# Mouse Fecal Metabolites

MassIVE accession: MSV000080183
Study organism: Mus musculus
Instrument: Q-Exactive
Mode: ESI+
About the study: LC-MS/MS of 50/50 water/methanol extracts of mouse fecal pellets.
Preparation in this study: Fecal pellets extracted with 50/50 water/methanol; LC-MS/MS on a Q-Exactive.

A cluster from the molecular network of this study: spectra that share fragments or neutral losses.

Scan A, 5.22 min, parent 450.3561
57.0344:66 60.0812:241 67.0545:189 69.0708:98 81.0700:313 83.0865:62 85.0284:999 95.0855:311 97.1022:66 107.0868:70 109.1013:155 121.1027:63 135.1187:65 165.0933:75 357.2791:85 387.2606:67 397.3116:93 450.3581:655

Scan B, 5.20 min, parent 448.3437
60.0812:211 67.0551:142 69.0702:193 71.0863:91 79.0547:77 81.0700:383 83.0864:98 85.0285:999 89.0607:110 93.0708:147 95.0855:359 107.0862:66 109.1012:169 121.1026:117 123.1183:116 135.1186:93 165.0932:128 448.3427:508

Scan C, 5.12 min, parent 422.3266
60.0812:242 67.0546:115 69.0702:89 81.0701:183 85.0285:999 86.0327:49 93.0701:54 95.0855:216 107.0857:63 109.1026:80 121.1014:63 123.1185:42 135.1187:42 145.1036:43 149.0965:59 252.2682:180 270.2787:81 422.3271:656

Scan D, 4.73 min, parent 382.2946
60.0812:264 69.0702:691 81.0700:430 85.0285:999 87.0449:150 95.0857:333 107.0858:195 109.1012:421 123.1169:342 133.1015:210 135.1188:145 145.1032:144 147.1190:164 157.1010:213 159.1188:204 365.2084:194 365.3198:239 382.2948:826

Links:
C to B: +26.0171, +C2H2
B to A: +2.0124, +H2
D to B: +66.0490, +C5H6

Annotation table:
B: Tentative: CAR 20:4 (C27H45NO4, [M+H]+). Belongs to acylcarnitine.
C: The ion is C25H44NO4+.
A: The ion is C27H48NO4+. Confidence 1.00.
D: The ion is C22H40NO4+. Confidence 1.00.
